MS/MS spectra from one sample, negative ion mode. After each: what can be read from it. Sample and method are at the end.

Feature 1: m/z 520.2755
61.9882:100 59.0137:6[C2H3O2-]
ID: Precursor ion composition C26H36F2N5O4-; no structure assigned. Energy setting: 27.5.

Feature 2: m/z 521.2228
89.0243:100[C3H5O3-] 167.1075:98[C10H15O2-] 59.0137:97[C2H3O2-] 293.0875:86 71.0137:83[C3H3O2-] 149.0453:50[C5H9O5-] 125.0243:31[C6H5O3-] 101.0244:29[C4H5O3-] 131.0349:29[C5H7O4-] 153.0555:25[C8H9O3-] 113.0244:19[C5H5O3-] 123.0451:16[C7H7O2-] 191.0559:15[C7H11O6-] 85.0293:14[C4H5O2-]
ID: Ion formula C23H37O13-; adduct and structure open. Energy setting: 27.5.
Possible structures for C21H34O11 [M+CH3COO]- (probability): CC(C)=CCCC(C)=CC(=O)OC1OC(COC2OCC(O)C(O)C2O)C(O)C(O)C1O: 11%; other: 89%

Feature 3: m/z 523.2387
59.0137:100[C2H3O2-] 89.0243:97[C3H5O3-] 463.2175:83 71.0137:79[C3H3O2-] 149.0453:66[C5H9O5-] 101.0244:55[C4H5O3-] 113.0244:29[C5H5O3-] 331.1783:25 119.0349:24[C4H7O4-] 131.0348:24[C5H7O4-] 85.0294:18[C4H5O2-] 179.0560:17[C6H11O6-] 331.1414:12[C15H23O8-] 73.0294:11[C3H5O2-]
ID: Ion formula C23H39O13-; adduct and structure open. Energy setting: 27.5.

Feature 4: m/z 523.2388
463.2181:100[C21H35O11-] 89.0243:59[C3H5O3-] 59.0137:55[C2H3O2-] 71.0137:50[C3H3O2-] 149.0454:39[C5H9O5-] 101.0244:36[C4H5O3-] 99.0087:21[C4H3O3-] 73.0295:15[C3H5O2-] 131.0349:10[C5H7O4-] 113.0242:9[C5H5O3-] 464.2213:9 85.0293:8[C4H5O2-] 119.0348:8[C4H7O4-] 191.0555:7
ID: Ion formula C23H39O13-; adduct and structure open. Energy setting: 27.5.

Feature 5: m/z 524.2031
524.2029:100[C27H30N3O8- precursor] 152.0715:36[C8H10NO2-] 283.1084:25 122.0610:21[C7H8NO-] 492.1769:11 295.1082:8 239.1183:7 448.1872:6 134.0609:5[C8H8NO-] 107.0376:4[C6H5NO-•] 190.0504:4 94.0662:3[C6H8N-] 132.0453:3[C8H6NO-] 267.0758:2
ID: Ion C27H30N3O8-, likely [M-H]- of C27H31N3O8; structure open. Class: Tetrapyrroles and derivatives. Energy setting: 27.5.

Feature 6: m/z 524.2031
524.2031:100[C27H30N3O8- precursor] 152.0715:46[C8H10NO2-] 122.0611:24[C7H8NO-] 283.1086:24[C16H15N2O3-] 163.0399:16[C9H7O3-] 492.1774:12[C26H26N3O7-] 119.0501:10[C8H7O-] 239.1186:9[C15H15N2O-] 295.1084:8 190.0505:8[C10H8NO3-] 448.1866:8 137.0607:6[C8H9O2-] 145.0293:5[C9H5O2-] 107.0375:5[C6H5NO-•]
ID: Ion C27H30N3O8-, likely [M-H]- of C27H31N3O8; structure open. Class: Tetrapyrroles and derivatives. Energy setting: 27.5.

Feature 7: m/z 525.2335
525.2333:100[C26H37O11- precursor] 59.0137:64[C2H3O2-] 225.1129:17[C12H17O4-] 71.0137:11[C3H3O2-] 89.0244:10[C3H5O3-] 181.1233:8[C11H17O2-] 101.0243:7[C4H5O3-] 119.0499:5[C8H7O-] 113.0244:5[C5H5O3-] 299.1131:4 119.0351:3[C4H7O4-] 183.1017:3 61.9882:3 135.0453:3[C8H7O2-]
ID: Ion C26H37O11-, likely [M-H]- of C26H38O11; structure open. Energy setting: 27.5.

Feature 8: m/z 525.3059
59.0137:100[C2H3O2-] 465.2849:20 483.2954:15 71.0137:14[C3H3O2-] 85.0294:10[C4H5O2-] 113.0244:8[C5H5O3-] 101.0243:7[C4H5O3-] 161.0454:4[C6H9O5-] 73.0294:4 321.2430:2 83.0138:2
ID: Ion formula C28H45O9-; adduct and structure open. Energy setting: 27.5.

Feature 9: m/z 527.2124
527.2123:100[C25H35O12- precursor] 168.0062:53[C7H4O5-•] 125.0243:39[C6H5O3-] 149.9957:28 61.9882:27 124.0165:26[C6H4O3-•] 123.0088:6 151.0035:6 88.9880:5[C2HO4-] 169.0140:5[C7H5O5-] 59.0137:4[C2H3O2-] 137.0244:4[C7H5O3-] 72.9931:3[C2HO3-] 213.1497:3[C12H21O3-]
ID: Ion formula C25H35O12-; adduct and structure open. Energy setting: 27.5.

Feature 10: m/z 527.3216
59.0137:100[C2H3O2-] 467.3006:14 71.0137:10[C3H3O2-] 485.3111:7 113.0244:7[C5H5O3-] 85.0294:5[C4H5O2-] 101.0243:5[C4H5O3-] 161.0454:4[C6H9O5-] 73.0293:2[C3H5O2-]
ID: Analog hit: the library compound | CC1(O)CC23CCC4C(C)(C)C(OC5OC(CO)C(O)C(O)C5O)CCC4(C)C2CCC1C3 | [M+HCOO]- | delta +14.0157 | +CH2. 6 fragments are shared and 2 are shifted. That gives C27H46O7 ([M+HCOO]-). Likely change: one more CH2 (methylated form or homolog). Energy setting: 27.5.

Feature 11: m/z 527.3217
59.0137:100[C2H3O2-] 71.0137:19[C3H3O2-] 101.0244:15[C4H5O3-] 467.3004:13 485.3113:13 113.0244:9[C5H5O3-] 161.0454:9[C6H9O5-] 85.0294:8[C4H5O2-] 89.0243:7 73.0294:7[C3H5O2-] 449.2914:4 83.0138:3[C4H3O2-] 119.0349:2 99.0088:2
ID: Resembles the [M+HCOO]- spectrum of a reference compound (CC1(O)CC23CCC4C(C)(C)C(OC5OC(CO)C(O)C(O)C5O)CCC4(C)C2CCC1C3, m/z 513.3069); the precursor differs by +CH2. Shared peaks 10, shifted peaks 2. Likely C27H46O7, observed as [M+HCOO]-. Most simply one more CH2 (methylated form or homolog), position undetermined. The formula is firmer than the structure. Energy setting: 27.5.

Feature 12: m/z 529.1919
135.0451:100[C8H7O2-] 529.1923:77[C24H33O13- precursor] 179.0347:62[C9H7O4-] 161.0242:54[C9H5O3-] 133.0294:18[C8H5O2-] 134.0373:10[C8H6O2-•] 71.0138:8[C3H3O2-] 101.0242:7[C4H5O3-] 59.0138:7[C2H3O2-] 193.0502:4[C10H9O4-] 85.0294:4[C4H5O2-] 89.0244:4 96.9601:4 136.0484:3
ID: Ion C24H33O13-, likely [M-H]- of C24H34O13; structure open. Energy setting: 27.5.
Possible structures for C24H34O13 [M-H]- (probability): CCC(C)OC1OC(COC2OCC(O)(COC(=O)C=Cc3ccc(O)c(O)c3)C2O)C(O)C(O)C1O: 10%; other: 90%

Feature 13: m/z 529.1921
135.0451:100[C8H7O2-] 529.1920:83[C24H33O13- precursor] 179.0347:62[C9H7O4-] 161.0242:56[C9H5O3-] 133.0294:17[C8H5O2-] 134.0374:7 71.0137:5[C3H3O2-] 101.0243:5[C4H5O3-] 59.0138:4 136.0484:3 85.0295:3 73.0294:3 235.1186:3 61.9883:2
ID: Ion C24H33O13-, likely [M-H]- of C24H34O13; structure open. Energy setting: 27.5.
Possible structures for C24H34O13 [M-H]- (probability): CCC(C)OC1OC(COC2OCC(O)(COC(=O)C=Cc3ccc(O)c(O)c3)C2O)C(O)C(O)C1O: 10%; other: 90%

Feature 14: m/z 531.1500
145.0293:100[C9H5O2-] 487.1598:34 117.0345:32[C8H5O-] 163.0399:19[C9H7O3-] 119.0500:14[C8H7O-] 488.1634:3 143.0499:3 59.0137:2 146.0325:2 187.0396:2 71.0137:2
ID: Ion C26H27O12-, likely [M-H]- of C26H28O12; structure open. Energy setting: 27.5.
Possible structures for C26H28O12 [M-H]- (probability): COc1cc(C=CC(=O)OC2OC(CO)C(O)C(O)C2OC(=O)C=Cc2ccc(O)cc2)cc(OC)c1O (in silico): 6%; COc1cc(C=CC(=O)OCC2OC(OC(=O)C=Cc3ccc(O)cc3)C(O)C(O)C2O)cc(OC)c1O (in silico): 5%; COc1cc(C=CC(=O)OC2C(OC(=O)C=Cc3ccc(O)cc3)OC(CO)C(O)C2O)cc(OC)c1O (in silico): 4%; other: 85%

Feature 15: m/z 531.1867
119.0501:100[C8H7O-] 163.0399:90[C9H7O3-] 145.0293:60[C9H5O2-] 89.0243:40[C3H5O3-] 59.0137:36[C2H3O2-] 149.0454:26[C5H9O5-] 71.0137:23[C3H3O2-] 61.9883:20 101.0242:16[C4H5O3-] 117.0345:14[C8H5O-] 307.0823:13[C15H15O7-] 99.0087:12[C4H3O3-] 137.0244:10[C7H5O3-] 179.1073:10[C11H15O2-]
ID: Ion formula C27H31O11-; adduct and structure open. Energy setting: 27.5.

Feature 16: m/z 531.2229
161.0242:100[C9H5O3-] 281.0662:75 61.9882:74 179.0347:67[C9H7O4-] 135.0451:50[C8H7O2-] 251.0556:45 341.0869:41 133.0294:39[C8H5O2-] 221.0451:32 177.0554:19[C10H9O3-] 59.0137:11[C2H3O2-] 149.0606:9[C9H9O2-] 71.0137:9[C3H3O2-] 89.0244:7[C3H5O3-]
ID: Ion formula C28H35O10-; adduct and structure open. Energy setting: 27.5.

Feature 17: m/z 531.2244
161.0242:100[C9H5O3-] 281.0662:76 61.9882:74 179.0347:67[C9H7O4-] 135.0451:48[C8H7O2-] 251.0557:42 341.0870:39 133.0294:37[C8H5O2-] 221.0452:34[C11H9O5-] 177.0553:18[C10H9O3-] 59.0137:14[C2H3O2-] 71.0137:12[C3H3O2-] 89.0243:10[C3H5O3-] 149.0606:9[C9H9O2-]
ID: Ion formula C28H35O10-; adduct and structure open. Energy setting: 27.5.

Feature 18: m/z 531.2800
89.0243:100[C3H5O3-] 149.0453:83[C5H9O5-] 59.0137:68[C2H3O2-] 71.0137:67[C3H3O2-] 101.0243:50[C4H5O3-] 531.2802:36[C26H43O11- precursor] 131.0349:25[C5H7O4-] 99.0087:20[C4H3O3-] 113.0244:17[C5H5O3-] 191.0558:16[C7H11O6-] 73.0294:16[C3H5O2-] 85.0294:12[C4H5O2-] 119.0349:11[C4H7O4-] 147.0450:8[C9H7O2-]
ID: Ion C26H43O11-, likely [M-H]- of C26H44O11; structure open. Class: Prenol lipids. Energy setting: 27.5.

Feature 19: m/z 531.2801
89.0243:100[C3H5O3-] 149.0453:88[C5H9O5-] 59.0137:63[C2H3O2-] 71.0137:60[C3H3O2-] 101.0243:47[C4H5O3-] 531.2799:33[C26H43O11- precursor] 131.0348:23[C5H7O4-] 99.0087:23[C4H3O3-] 191.0558:17[C7H11O6-] 73.0294:15[C3H5O2-] 113.0244:15[C5H5O3-] 85.0294:10[C4H5O2-] 119.0348:10[C4H7O4-] 251.0770:9[C9H15O8-]
ID: Ion C26H43O11-, likely [M-H]- of C26H44O11; structure open. Class: Prenol lipids. Energy setting: 27.5.

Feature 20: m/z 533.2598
59.0137:100[C2H3O2-] 489.2697:97 71.0137:24[C3H3O2-] 101.0243:18[C4H5O3-] 73.0294:15[C3H5O2-] 89.0244:13[C3H5O3-] 96.9600:11 61.9882:10 225.1125:9 145.0293:9[C9H5O2-] 490.2701:8 163.0400:8[C9H7O3-] 161.0244:8[C9H5O3-] 113.0244:7[C5H5O3-]
ID: Ion formula C25H41O12-; adduct and structure open. Energy setting: 27.5.

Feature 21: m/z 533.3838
59.0137:100[C2H3O2-] 473.3638:4[C30H49O4-] 443.3545:2
ID: Ion formula C32H53O6-; adduct and structure open. Energy setting: 27.5.

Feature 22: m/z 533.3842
59.0137:100[C2H3O2-] 473.3634:11[C30H49O4-] 145.0293:6[C9H5O2-] 61.9882:5
ID: Ion formula C32H53O6-; adduct and structure open. Energy setting: 27.5.

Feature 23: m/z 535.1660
535.1660:100[C22H31O15- precursor] 69.0345:81[C4H5O-] 59.0137:51[C2H3O2-] 491.1766:39[C21H31O13-] 121.0658:32[C8H9O-] 209.0452:21[C10H9O5-] 95.0501:18[C6H7O-] 73.0294:15[C3H5O2-] 71.0137:13[C3H3O2-] 101.0244:13[C4H5O3-] 163.0611:10[C6H11O5-] 139.0036:10 205.0710:10 165.0554:10[C9H9O3-]
ID: Ion C22H31O15-, likely [M-H]- of C22H32O15; structure open. Class: Prenol lipids. Energy setting: 27.5.
Possible structures for C22H32O15 [M-H]- (probability): C=CC1C(OC2OC(COC3OC(C)C(O)C(O)C3O)C(O)C(O)C2O)OC=C(C(=O)O)C1CC(=O)O (in silico): 19%; other: 81%

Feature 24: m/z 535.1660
89.0244:100[C3H5O3-] 149.0453:85[C5H9O5-] 535.1653:63[C22H31O15- precursor] 121.0294:61[C7H5O2-] 59.0137:53[C2H3O2-] 101.0243:41[C4H5O3-] 71.0137:38[C3H3O2-] 99.0087:35[C4H3O3-] 95.0501:32[C6H7O-] 503.1401:25 127.0400:22[C6H7O3-] 191.0557:20[C7H11O6-] 123.0451:18[C7H7O2-] 131.0350:18[C5H7O4-]
ID: Ion C22H31O15-, likely [M-H]- of C22H32O15; structure open. Energy setting: 27.5.

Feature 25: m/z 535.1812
89.0243:100[C3H5O3-] 59.0137:94[C2H3O2-] 355.1182:62 71.0137:56[C3H3O2-] 119.0349:37[C4H7O4-] 101.0243:29[C4H5O3-] 179.0559:27[C6H11O6-] 113.0244:23[C5H5O3-] 295.0969:22 280.0737:21 265.0504:14[C16H9O4-] 151.0399:13[C8H7O3-] 264.0790:12[C17H12O3-•] 136.0164:12[C7H4O3-•]
ID: Ion formula C26H31O12-; adduct and structure open. Energy setting: 27.5.

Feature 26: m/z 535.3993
59.0137:100[C2H3O2-] 61.9882:5 475.3824:5
ID: Ion formula C32H55O6-; adduct and structure open. Energy setting: 27.5.

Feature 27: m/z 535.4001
59.0137:100[C2H3O2-] 475.3787:51 61.9882:13 476.3822:5 407.3335:2
ID: Ion formula C32H55O6-; adduct and structure open. Energy setting: 27.5.

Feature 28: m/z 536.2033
504.1771:100[C27H26N3O7-] 460.1872:84 152.0715:58[C8H10NO2-] 295.1083:43 122.0611:29[C7H8NO-] 188.0713:23[C11H10NO2-] 536.2040:19[C28H30N3O8- precursor] 307.1085:15[C18H15N2O3-] 253.0975:15 134.0611:12[C8H8NO-] 80.0505:10[C5H6N-] 505.1802:10 180.0663:8[C9H10NO3-] 59.0137:8[C2H3O2-]
ID: Ion C28H30N3O8-, likely [M-H]- of C28H31N3O8; structure open. Energy setting: 27.5.

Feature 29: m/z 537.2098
537.2096:100[C24H38ClO11- precursor] 59.0137:40[C2H3O2-] 61.9882:28 89.0244:25[C3H5O3-] 149.0451:20[C5H9O5-] 71.0137:18[C3H3O2-] 375.1325:17 101.0242:14[C4H5O3-] 161.0242:10[C9H5O3-] 179.0349:8[C9H7O4-] 113.0243:7[C5H5O3-] 135.0449:6[C8H7O2-] 131.0345:5[C5H7O4-] 119.0344:5[C4H7O4-]
ID: Ion formula C24H38ClO11-; adduct and structure open. Energy setting: 27.5.

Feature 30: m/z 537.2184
99.0451:100[C5H7O2-] 537.2195:90[C23H37O14- precursor] 363.1655:69 375.1442:35 173.0453:34[C7H9O5-] 59.0137:27[C2H3O2-] 89.0244:25[C3H5O3-] 179.0710:24[C10H11O3-] 71.0138:23[C3H3O2-] 101.0244:17[C4H5O3-] 195.0659:14[C10H11O4-] 146.0372:13[C9H6O2-•] 327.1236:12 113.0243:11[C5H5O3-]
ID: Ion formula C23H37O14-; adduct and structure open. Energy setting: 27.5.

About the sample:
Organism listed for the study: Osmanthus fragrans
Mass spectrometer: Q Exactive
Title: Reference metabolome of Osmanthus fragrans, several tissues, redundant spectra removed
